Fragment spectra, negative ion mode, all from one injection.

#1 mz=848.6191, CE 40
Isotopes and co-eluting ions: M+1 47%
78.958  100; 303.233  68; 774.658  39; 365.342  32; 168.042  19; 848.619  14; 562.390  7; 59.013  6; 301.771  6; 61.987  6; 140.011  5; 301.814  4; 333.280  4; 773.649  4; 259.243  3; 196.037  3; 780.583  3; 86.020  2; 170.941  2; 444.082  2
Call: Head-group and chain ions give phosphatidylethanolamine: PE 20:4_24:1, C49H88NO8P, [M-H]-. Double-bond positions are not determined. tR 7.4 min.
Fragment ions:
848.619: C49H87NO8P- precursor
365.342: C24H45O2-
303.233: C20H31O2-
168.042: C4H11NO4P-
140.011: C2H7NO4P-

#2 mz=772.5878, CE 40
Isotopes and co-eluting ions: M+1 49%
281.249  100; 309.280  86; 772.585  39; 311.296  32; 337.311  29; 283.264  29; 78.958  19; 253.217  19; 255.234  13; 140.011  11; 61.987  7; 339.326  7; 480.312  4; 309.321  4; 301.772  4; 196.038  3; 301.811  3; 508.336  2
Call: phosphatidylethanolamine; PE 38:1; C43H84NO8P; [M-H]-. tR 7.4 min.
Fragment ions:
772.585: C43H83NO8P- precursor
339.326: C22H43O2-
337.311: C22H41O2-
311.296: C20H39O2-
309.280: C20H37O2-
283.264: C18H35O2-
281.249: C18H33O2-
255.234: C16H31O2-
253.217: C16H29O2-
140.011: C2H7NO4P-

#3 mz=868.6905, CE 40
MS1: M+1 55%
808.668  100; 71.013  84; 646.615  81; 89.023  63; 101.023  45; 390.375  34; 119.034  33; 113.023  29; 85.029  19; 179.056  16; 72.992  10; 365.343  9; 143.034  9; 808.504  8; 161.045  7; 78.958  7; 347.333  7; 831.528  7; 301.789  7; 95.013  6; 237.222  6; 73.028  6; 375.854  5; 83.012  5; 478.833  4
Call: C50H94NO10-; most likely C48H91NO8 as [M+CH3COO]-. No structure assigned. Class: Sphingolipids. tR 7.4 min.
Fragment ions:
808.668: C48H90NO8- (C2H4O2 lost)
646.615: C42H80NO3-
390.375: C26H48NO-
365.343: C24H45O2-
237.222: C16H29O-
179.056: C6H11O6-
161.045: C6H9O5-
143.034: C6H7O4-
119.034: C4H7O4-
95.013: C5H3O2-
85.029: C4H5O2-

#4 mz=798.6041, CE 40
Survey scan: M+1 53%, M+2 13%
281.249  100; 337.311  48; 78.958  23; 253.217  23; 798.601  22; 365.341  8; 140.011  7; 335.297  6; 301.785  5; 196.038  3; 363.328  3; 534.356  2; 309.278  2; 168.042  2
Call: Lipid: PE 18:1_22:1 (C45H86NO8P, [M-H]-). Double-bond positions are not determined. tR 7.4 min.
Fragment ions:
798.601: C45H85NO8P- precursor
337.311: C22H41O2-
281.249: C18H33O2-
253.217: C16H29O2-
140.011: C2H7NO4P-

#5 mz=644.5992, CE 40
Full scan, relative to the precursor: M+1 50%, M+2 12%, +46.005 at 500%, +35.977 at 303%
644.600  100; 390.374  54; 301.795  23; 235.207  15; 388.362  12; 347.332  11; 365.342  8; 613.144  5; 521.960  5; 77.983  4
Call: [M-H]- of Cer 42:3;O2, C42H79NO3. tR 7.5 min.
Fragment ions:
644.600: C42H78NO3- precursor
390.374: C26H48NO-
365.342: C24H45O2-
347.332: C24H43O-
235.207: C16H27O-

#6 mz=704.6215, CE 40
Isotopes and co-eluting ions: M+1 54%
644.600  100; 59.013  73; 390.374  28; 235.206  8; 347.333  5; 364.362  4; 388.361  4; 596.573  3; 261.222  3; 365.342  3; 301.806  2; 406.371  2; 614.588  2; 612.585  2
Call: Ion formula C44H82NO5-; adduct and structure open. tR 7.5 min.
Fragment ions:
644.600: C42H78NO3- (C2H4O2 lost)
390.374: C26H48NO-
235.206: C16H27O-

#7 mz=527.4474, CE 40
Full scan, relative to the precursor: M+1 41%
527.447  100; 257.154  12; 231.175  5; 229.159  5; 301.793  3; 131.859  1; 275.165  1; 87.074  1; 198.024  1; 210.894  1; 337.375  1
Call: C35H59O3-; most likely C35H60O3 as [M-H]-. No structure assigned. tR 7.5 min.
Chance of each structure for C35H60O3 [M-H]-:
CCCCCCCCCCCCCCCCCCOC(=O)C=Cc1cc(C(C)(C)C)c(O)c(C(C)(C)C)c1: 23%
CCCCCCCCCCCCCCCCCCOC(=O)C=Cc1cc(C(C)(C)C)cc(C(C)(C)C)c1O: 8%
octadecyl 2-(3,5-ditert-butyl-2-hydroxyphenyl)prop-2-enoate, C=C(C(=O)OCCCCCCCCCCCCCCCCCC)c1cc(C(C)(C)C)cc(C(C)(C)C)c1O: 3%
other: 66%
Fragment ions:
527.447: C35H59O3- precursor
275.165: C17H23O3-
257.154: C17H21O2-
231.175: C16H23O-
229.159: C16H21O-

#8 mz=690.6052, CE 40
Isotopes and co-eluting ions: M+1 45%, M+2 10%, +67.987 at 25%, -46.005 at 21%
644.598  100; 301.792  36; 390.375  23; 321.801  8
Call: Ion formula C43H80NO5-; adduct and structure open. tR 7.5 min.
Fragment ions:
644.598: C42H78NO3- (CH2O2 lost)

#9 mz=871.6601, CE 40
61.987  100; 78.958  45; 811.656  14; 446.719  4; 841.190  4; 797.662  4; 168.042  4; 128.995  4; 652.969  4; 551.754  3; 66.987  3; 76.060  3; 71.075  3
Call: Unknown. tR 7.5 min.

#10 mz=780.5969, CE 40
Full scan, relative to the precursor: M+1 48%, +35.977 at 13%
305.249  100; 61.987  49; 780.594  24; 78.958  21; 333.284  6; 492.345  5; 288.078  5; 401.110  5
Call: Not annotated. tR 7.5 min.

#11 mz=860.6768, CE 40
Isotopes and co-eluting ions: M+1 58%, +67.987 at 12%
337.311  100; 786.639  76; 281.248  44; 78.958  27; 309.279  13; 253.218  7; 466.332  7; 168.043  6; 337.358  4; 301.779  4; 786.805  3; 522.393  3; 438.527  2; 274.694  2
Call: C48H95NO9P-; most likely C46H92NO7P as [M+CH3COO]-. No structure assigned. tR 7.6 min.
Fragment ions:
786.639: C45H89NO7P- (C3H6O2 lost)
466.332: C30H44NO3-
337.311: C22H41O2-
309.279: C20H37O2-
281.248: C18H33O2-
253.218: C16H29O2-
168.043: C4H11NO4P-

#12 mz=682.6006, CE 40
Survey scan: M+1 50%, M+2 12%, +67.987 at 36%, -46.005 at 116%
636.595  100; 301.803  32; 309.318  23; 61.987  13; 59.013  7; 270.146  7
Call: Ion formula C41H80NO6-; adduct and structure open. tR 7.7 min.
Fragment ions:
636.595: C40H78NO4- (CH2O2 lost)
59.013: C2H3O2-

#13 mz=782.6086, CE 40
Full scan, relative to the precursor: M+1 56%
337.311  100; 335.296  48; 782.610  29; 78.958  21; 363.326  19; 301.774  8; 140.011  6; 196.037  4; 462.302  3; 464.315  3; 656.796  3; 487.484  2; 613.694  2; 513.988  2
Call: C45H85NO7P-; most likely C45H86NO7P as [M-H]-. No structure assigned. Class: Glycerophospholipids. tR 7.8 min.
Fragment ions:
782.610: C45H85NO7P- precursor
363.326: C24H43O2-
337.311: C22H41O2-
335.296: C22H39O2-
140.011: C2H7NO4P-

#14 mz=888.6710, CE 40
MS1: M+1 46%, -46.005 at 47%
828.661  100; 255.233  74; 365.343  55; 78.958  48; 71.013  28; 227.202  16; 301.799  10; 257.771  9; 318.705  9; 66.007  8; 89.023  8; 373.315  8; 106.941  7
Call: Ion formula C49H95NO10P-; adduct and structure open. Class: Glycerophospholipids. tR 7.8 min.
Fragment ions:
365.343: C24H45O2-
255.233: C16H31O2-
227.202: C14H27O2-
71.013: C3H3O2-

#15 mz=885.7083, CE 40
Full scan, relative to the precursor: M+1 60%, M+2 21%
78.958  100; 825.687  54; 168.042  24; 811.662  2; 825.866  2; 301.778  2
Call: Lipid: SM 44:2;O2 (C49H97N2O6P, [M+HCOO]-). Only the total of carbons and double bonds is known. tR 7.8 min.
Fragment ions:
825.687: C48H94N2O6P- (C2H4O2 lost)
168.042: C4H11NO4P-

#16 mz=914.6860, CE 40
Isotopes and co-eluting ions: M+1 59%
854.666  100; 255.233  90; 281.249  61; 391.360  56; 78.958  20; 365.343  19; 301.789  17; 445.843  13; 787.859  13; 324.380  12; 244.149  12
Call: Fragments are those of a phosphatidylcholine. Mass fits PC 42:2, C50H96NO8P, as [M+HCOO]-. tR 7.8 min.
Fragment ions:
854.666: C49H93NO8P- (C2H4O2 lost)
365.343: C24H45O2-
281.249: C18H33O2-
255.233: C16H31O2-

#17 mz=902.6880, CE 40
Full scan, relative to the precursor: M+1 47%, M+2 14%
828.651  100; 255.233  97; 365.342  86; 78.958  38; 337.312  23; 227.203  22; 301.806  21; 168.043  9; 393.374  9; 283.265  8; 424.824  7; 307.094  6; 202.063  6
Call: phosphatidylcholine; PC 16:0_24:1; C48H94NO8P; [M+CH3COO]-. Chain lengths come from the fragments; sn-positions and double-bond positions are open. tR 7.8 min.
Fragment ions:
393.374: C26H49O2-
365.342: C24H45O2-
307.094: C12H20O7P-
283.265: C18H35O2-
255.233: C16H31O2-
202.063: C8H13NO3P-
168.043: C4H11NO4P-

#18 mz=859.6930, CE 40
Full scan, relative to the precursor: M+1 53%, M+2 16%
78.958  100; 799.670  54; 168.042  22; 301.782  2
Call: Fragments are those of a sphingomyelin. Mass fits SM 42:1;O2, C47H95N2O6P, as [M+HCOO]-. Only the total of carbons and double bonds is known. tR 7.8 min.
Fragment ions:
799.670: C46H92N2O6P- (C2H4O2 lost)
168.042: C4H11NO4P-

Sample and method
Species: Homo sapiens
MS platform: Thermo Q Exactive HF hybrid Orbitrap
Sample: treatment: mock infection (DMEM only); time: 4 days; strain: A549; material: A549 cells
Study: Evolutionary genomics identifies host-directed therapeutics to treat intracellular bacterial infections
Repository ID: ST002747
